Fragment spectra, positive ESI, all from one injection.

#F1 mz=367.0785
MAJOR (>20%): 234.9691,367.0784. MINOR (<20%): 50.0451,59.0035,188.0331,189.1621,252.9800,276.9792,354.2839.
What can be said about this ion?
No annotation.

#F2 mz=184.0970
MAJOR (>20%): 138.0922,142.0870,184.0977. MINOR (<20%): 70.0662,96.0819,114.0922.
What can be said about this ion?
C9H14NO3+; most likely C9H13NO3 as [M+H]+. No structure assigned. (p = 0.97).
Fragment ions: 70.0662 = C4H8N+ (C5H6O3 lost); 96.0819 = C6H10N+ (C3H4O3 lost); 114.0922 = C6H12NO+ (C3H2O2 lost); 138.0922 = C8H12NO+ (CH2O2 lost); 142.0870 = C7H12NO2+ (C2H2O lost); 184.0977 = C9H14NO3+ (precursor)

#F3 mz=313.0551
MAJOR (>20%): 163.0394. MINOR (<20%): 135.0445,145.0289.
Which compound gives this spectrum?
Ion formula C13H13O9+; adduct and structure open. Another ion of the same compound would help confirm this. (p = 0.97).
Fragment ions: 135.0445 = C8H7O2+ (C5H6O7 lost); 145.0289 = C9H5O2+ (C4H8O7 lost); 163.0394 = C9H7O3+ (C4H6O6 lost)

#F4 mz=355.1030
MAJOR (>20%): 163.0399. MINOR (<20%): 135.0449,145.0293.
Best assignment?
Chlorogenic Acid, C16H18O9, [M+H]+, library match (level 2). SMILES C1(OC(=O)C=Cc2ccc(O)c(O)c2)CC(O)(C(=O)O)CC(O)C1O The spectrum does not separate it from Cryptochlorogenic acid (O=C(C=Cc1ccc(O)c(O)c1)OC1C(O)CC(O)(C(=O)O)CC1O). Belongs to Organic oxygen compounds > Organooxygen compounds.
Fragment ions: 135.0449 = C8H7O2+; 145.0293 = C9H5O2+; 163.0399 = C9H7O3+ (C7H12O6 lost)

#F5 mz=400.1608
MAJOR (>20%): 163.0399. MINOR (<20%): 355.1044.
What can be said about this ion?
Ion formula C18H26NO9+; adduct and structure open. (p = 0.94).
Fragment ions: 163.0399 = C9H7O3+; 355.1044 = C16H19O9+ (C2H7N lost)

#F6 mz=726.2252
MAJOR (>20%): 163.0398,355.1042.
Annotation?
C32H40NO18+; most likely C32H36O18 as [M+NH4]+. No structure assigned. Class: Organooxygen compounds. (p = 0.94).
Fragment ions: 163.0398 = C9H7O3+; 355.1042 = C16H19O9+

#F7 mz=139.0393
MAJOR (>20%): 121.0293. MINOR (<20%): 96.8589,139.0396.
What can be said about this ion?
C7H7O3+; most likely C7H6O3 as [M+H]+. No structure assigned. (p = 0.97).
Fragment ions: 121.0293 = C7H5O2+ (H2O lost); 139.0396 = C7H7O3+ (precursor)
Ranked candidates for C7H6O3 [M+H]+: 0.49 Salicylic acid, O=C(O)c1ccccc1O; 0.04 oxepine-4-carboxylic acid, O=C(O)C1=CC=COC=C1; 0.47 something else

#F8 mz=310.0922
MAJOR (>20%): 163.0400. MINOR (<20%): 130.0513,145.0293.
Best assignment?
Ion formula C14H16NO7+; adduct and structure open. (p = 1.00).
Fragment ions: 130.0513 = C5H8NO3+ (C9H8O4 lost); 145.0293 = C9H5O2+ (C5H11NO5 lost); 163.0400 = C9H7O3+ (C5H9NO4 lost)

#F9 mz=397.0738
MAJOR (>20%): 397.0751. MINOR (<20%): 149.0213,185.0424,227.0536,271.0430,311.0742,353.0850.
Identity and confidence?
C15H18NaO11+; most likely C15H18O11 as [M+Na]+. No structure assigned. Class: Organooxygen compounds. (p = 0.98).
Fragment ions: 149.0213 = C6H6NaO3+; 185.0424 = C6H10NaO5+; 227.0536 = C8H12NaO6+ (C7H6O5 lost); 271.0430 = C9H12NaO8+ (C6H6O3 lost); 311.0742 = C12H16NaO8+ (C3H2O3 lost); 353.0850 = C14H18NaO9+ (CO2 lost); 397.0751 = C15H18NaO11+ (precursor)
Ranked candidates for C15H18O11 [M+Na]+: 0.17 Cc1occc(=O)c1OC1OC(COC(=O)CC(=O)O)C(O)C(O)C1O (in silico); 0.03 Cc1cc(OC2OC(COC(=O)CC(=O)O)C(O)C(O)C2O)cc(=O)o1 (in silico); 0.80 something else

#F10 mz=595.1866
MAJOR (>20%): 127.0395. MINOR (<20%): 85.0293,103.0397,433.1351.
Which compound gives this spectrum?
Ion formula C24H35O17+; adduct and structure open. Class: Saccharolipids. (p = 1.00).
Fragment ions: 85.0293 = C4H5O2+; 103.0397 = C4H7O3+; 127.0395 = C6H7O3+; 433.1351 = C18H25O12+ (C6H10O5 lost)

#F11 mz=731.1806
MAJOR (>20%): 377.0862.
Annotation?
Ion formula C32H36NaO18+; adduct and structure open. Class: Organooxygen compounds. (p = 1.00).
Fragment ions: 377.0862 = C16H18NaO9+

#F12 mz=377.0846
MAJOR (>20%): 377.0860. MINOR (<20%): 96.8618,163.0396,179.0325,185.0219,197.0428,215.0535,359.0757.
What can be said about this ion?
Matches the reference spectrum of Chlorogenic Acid. Formula C16H18O9, ion [M+Na]+, structure O=C(C=Cc1ccc(O)c(O)c1)OC1CC(O)(C(=O)O)CC(O)C1O. Compound class: Organooxygen compounds. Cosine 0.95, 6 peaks. May be an in-source fragment of F11.
Fragment ions: 163.0396 = C9H7O3+ caffeoyl acylium; 179.0325 = C7H8NaO4+ (C9H10O5 lost); 185.0219 = C9H6NaO3+ (C7H12O6 lost); 197.0428 = C7H10NaO5+ (C9H8O4 lost); 215.0535 = C7H12NaO6+ (C9H6O3 lost); 359.0757 = C16H16NaO8+ (H2O lost); 377.0860 = C16H18NaO9+ (precursor)
